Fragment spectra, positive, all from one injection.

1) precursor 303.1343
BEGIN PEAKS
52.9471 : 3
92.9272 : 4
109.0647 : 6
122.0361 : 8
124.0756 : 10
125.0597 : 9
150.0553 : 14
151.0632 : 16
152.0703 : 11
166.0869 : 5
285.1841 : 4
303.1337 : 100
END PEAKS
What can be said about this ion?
Composition C16H19N2O4+; not identified further. Confidence 0.99. RT = 286 s

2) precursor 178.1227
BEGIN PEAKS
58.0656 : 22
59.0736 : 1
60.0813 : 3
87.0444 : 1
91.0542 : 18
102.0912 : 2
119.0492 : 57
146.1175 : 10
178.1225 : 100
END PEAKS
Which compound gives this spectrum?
Composition C11H16NO+; not identified further. Confidence 1.00. RT = 17 s.
Structure candidates for C11H16NO [M]+, most likely first: (3-formylphenyl)methyl-trimethylazanium, C[N+](C)(C)Cc1cccc(C=O)c1 (34%); (2-formylphenyl)methyl-trimethylazanium, C[N+](C)(C)Cc1ccccc1C=O (27%); trimethyl(phenacyl)azanium, C[N+](C)(C)CC(=O)c1ccccc1 (16%); (4-formylphenyl)methyl-trimethylazanium, C[N+](C)(C)Cc1ccc(C=O)cc1 (4%); something else (19%)

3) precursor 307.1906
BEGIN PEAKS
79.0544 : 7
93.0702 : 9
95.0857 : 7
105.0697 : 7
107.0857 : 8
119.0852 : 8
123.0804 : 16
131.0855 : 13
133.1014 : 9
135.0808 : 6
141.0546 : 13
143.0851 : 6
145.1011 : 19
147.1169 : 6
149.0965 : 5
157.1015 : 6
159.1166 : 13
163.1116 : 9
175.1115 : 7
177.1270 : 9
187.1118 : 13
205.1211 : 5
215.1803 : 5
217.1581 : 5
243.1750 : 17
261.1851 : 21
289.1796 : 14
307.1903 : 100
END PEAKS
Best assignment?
Composition C18H27O4+; not identified further. Confidence 0.99. RT = 240 s

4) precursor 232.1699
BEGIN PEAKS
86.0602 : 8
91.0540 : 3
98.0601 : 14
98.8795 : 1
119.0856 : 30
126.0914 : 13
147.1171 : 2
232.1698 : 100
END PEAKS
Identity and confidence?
Fragments: 119.0856 C9H11+, 98.0601 C5H8NO+. Ion C15H22NO+, likely [M+H]+ of C15H21NO; structure open. Confidence 0.97. RT = 310 s

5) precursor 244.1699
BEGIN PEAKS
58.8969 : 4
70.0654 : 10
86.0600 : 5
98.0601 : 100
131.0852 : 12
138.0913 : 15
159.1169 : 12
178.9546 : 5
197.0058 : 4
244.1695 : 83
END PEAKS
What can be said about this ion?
Fragment formulas: 159.1169 C12H15+, 138.0913 C8H12NO+, 98.0601 C5H8NO+. Best ion formula, uncertain: C16H22NO+. Confidence 0.88. RT = 318 s

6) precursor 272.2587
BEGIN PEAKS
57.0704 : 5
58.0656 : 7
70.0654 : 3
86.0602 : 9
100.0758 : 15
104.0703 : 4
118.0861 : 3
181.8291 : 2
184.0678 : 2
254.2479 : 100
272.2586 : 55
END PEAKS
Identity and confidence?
Ion C16H34NO2+, likely [M+H]+ of C16H33NO2; structure open. Confidence 0.80. RT = 312 s.
Structure candidates for C16H33NO2 [M+H]+, most likely first: CCCCCCCCCCCCN1CCOC(O)C1 (in silico) (11%); something else (89%)

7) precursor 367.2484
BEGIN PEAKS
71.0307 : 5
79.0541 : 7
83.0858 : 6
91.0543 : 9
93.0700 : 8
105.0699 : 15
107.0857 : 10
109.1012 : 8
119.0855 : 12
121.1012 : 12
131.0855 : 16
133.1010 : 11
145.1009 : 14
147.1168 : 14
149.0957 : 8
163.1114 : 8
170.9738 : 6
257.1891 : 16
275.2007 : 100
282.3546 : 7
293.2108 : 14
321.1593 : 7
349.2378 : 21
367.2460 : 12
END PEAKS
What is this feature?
Composition C21H35O5+; not identified further. Confidence 1.00. RT = 324 s

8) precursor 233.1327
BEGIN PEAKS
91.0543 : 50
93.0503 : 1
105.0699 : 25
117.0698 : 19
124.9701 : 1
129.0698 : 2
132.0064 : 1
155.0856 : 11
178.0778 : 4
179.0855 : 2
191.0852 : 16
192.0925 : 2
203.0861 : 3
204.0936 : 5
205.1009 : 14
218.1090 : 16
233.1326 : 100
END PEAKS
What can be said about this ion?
Main product ions: 117.0698 C9H9+, 105.0699 C8H9+, 91.0543 C7H7+. Composition C18H17+; not identified further. Confidence 1.00. RT = 264 s

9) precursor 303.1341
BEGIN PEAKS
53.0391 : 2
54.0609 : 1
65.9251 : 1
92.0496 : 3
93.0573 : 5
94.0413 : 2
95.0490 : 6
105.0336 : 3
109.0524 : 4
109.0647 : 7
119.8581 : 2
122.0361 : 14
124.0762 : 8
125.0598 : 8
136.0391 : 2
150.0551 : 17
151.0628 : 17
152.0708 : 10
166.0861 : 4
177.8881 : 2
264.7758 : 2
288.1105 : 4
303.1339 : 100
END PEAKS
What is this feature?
Assigned ions: 152.0708 C8H10NO2+, 150.0551 C8H8NO2+, 125.0598 C7H9O2+, 124.0762 C7H10NO+. Composition C16H19N2O4+; not identified further. Confidence 0.99. RT = 332 s

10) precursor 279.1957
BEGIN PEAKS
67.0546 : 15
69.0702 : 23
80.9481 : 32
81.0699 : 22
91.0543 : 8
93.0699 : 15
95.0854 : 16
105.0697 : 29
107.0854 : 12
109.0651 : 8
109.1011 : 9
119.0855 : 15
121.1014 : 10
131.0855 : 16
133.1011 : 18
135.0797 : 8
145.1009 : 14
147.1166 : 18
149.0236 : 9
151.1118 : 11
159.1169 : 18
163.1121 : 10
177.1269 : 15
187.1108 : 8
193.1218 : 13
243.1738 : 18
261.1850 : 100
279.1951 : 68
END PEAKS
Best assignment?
Composition C17H27O3+; not identified further. Confidence 1.00. RT = 330 s

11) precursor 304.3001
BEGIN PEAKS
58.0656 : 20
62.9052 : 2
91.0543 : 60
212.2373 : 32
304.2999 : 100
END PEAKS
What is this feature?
Main product ions: 212.2373 C14H30N+, 91.0543 C7H7+, 58.0656 C3H8N+. Benzododecinium, CCCCCCCCCCCC[N+](C)(C)Cc1ccccc1 or a close isomer (C21H38N, [M]+). Confidence 0.97. RT = 381 s.
Structure candidates for C21H38N [M]+, most likely first: Benzododecinium, CCCCCCCCCCCC[N+](C)(C)Cc1ccccc1 (97%); something else (3%)

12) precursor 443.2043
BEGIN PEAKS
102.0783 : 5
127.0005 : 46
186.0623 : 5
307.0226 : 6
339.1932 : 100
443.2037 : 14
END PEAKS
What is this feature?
Composition C23H32NaO7+; not identified further. Confidence 0.95. RT = 319 s

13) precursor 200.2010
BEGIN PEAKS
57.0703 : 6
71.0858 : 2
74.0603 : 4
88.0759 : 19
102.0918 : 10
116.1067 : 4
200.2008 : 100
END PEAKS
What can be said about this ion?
Ion C12H26NO+, likely [M+H]+ of C12H25NO; structure open. Confidence 0.98. RT = 361 s.
Structure candidates for C12H25NO [M+H]+, most likely first: Dodecanamide, CCCCCCCCCCCC(N)=O (38%); N,N-Dimethyldecanamide, CCCCCCCCCC(=O)N(C)C (6%); something else (56%)

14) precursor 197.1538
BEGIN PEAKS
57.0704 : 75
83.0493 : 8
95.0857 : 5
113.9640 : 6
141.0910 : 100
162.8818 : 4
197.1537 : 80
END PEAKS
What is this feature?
Ion C12H21O2+, likely [M+H]+ of C12H20O2; structure open. Confidence 0.96. RT = 345 s.
Structure candidates for C12H20O2 [M+H]+, most likely first: 2-tert-butyl-5,5-dimethylcyclohexane-1,3-dione, CC1(C)CC(=O)C(C(C)(C)C)C(=O)C1 (44%); 5,5-dimethyl-3-(2-methylpropoxy)cyclohex-2-en-1-one, CC(C)COC1=CC(=O)CC(C)(C)C1 (6%); something else (50%)

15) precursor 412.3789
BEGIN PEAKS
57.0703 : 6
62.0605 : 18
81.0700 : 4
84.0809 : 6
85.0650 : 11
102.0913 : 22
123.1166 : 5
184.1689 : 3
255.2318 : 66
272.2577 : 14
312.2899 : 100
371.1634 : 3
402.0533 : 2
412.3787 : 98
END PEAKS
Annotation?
Fragments: 312.2899 C19H38NO2+, 255.2318 C16H31O2+. Ion C25H50NO3+, likely [M+H]+ of C25H49NO3; structure open. Confidence 0.90. RT = 393 s.
Structure candidates for C25H49NO3 [M+H]+, most likely first: CCCCCCCCCCCCCC(=O)OCCN1C(C)(C)CC(O)CC1(C)C (in silico) (18%); something else (82%)

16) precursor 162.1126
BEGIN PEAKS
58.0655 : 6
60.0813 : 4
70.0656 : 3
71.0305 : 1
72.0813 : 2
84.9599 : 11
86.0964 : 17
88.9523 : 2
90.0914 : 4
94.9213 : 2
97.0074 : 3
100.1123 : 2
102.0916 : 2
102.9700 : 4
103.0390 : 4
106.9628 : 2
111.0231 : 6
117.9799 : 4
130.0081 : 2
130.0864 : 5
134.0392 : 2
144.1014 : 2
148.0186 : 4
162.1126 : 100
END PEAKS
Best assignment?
Assigned ions: 130.0864 C6H12NO2+, 86.0964 C5H12N+, 58.0655 C3H8N+. Composition C7H16NO3+; not identified further. Confidence 1.00. RT = 19 s

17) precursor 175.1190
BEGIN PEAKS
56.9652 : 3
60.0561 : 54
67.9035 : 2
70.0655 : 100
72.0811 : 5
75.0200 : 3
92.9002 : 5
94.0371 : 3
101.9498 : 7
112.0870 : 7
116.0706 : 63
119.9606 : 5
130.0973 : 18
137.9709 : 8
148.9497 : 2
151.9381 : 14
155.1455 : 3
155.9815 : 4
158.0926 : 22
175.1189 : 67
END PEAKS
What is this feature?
Fragments: 158.0926 C6H12N3O2+, 130.0973 C5H12N3O+, 116.0706 C5H10NO2+, 70.0655 C4H8N+. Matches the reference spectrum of Arginine. Formula C6H14N4O2, ion [M+H]+, structure NC(N)=NCCCC(N)C(=O)O. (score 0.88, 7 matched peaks). RT = 18 s

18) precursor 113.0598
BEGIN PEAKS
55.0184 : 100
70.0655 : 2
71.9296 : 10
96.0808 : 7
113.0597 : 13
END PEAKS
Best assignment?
Composition C6H9O2+; not identified further. Confidence 0.99. RT = 215 s

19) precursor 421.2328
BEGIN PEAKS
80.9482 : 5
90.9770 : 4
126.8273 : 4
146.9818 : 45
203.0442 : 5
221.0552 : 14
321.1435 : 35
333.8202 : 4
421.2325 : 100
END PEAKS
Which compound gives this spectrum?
Ion C18H39NaO7P+, likely [M+Na]+ of C18H39O7P; structure open. Confidence 0.99. RT = 395 s.
Structure candidates for C18H39O7P [M+Na]+, most likely first: Tri(butoxyethyl)phosphate, CCCCOCCOP(=O)(OCCOCCCC)OCCOCCCC (17%); something else (83%)

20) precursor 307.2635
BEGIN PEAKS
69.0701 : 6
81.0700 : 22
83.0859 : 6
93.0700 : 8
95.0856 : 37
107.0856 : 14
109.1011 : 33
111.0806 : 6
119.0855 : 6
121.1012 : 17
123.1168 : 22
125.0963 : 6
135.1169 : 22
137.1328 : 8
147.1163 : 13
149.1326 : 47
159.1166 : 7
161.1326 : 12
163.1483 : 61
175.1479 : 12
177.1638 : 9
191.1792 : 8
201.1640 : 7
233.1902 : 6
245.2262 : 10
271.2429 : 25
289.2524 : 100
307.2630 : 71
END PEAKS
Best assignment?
Peaks explained: 289.2524 C20H33O+, 163.1483 C12H19+, 149.1326 C11H17+. Composition C20H35O2+; not identified further. Confidence 1.00. RT = 287 s

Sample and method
Source given for the study: environmental samples
MS platform: Q Exactive
Preparation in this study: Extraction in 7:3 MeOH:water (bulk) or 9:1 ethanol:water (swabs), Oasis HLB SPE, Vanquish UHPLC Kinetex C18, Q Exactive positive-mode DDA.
Sample metadata: method: C18 reversed-phase, positive mode, Q Exactive DDA; material: soil
Study: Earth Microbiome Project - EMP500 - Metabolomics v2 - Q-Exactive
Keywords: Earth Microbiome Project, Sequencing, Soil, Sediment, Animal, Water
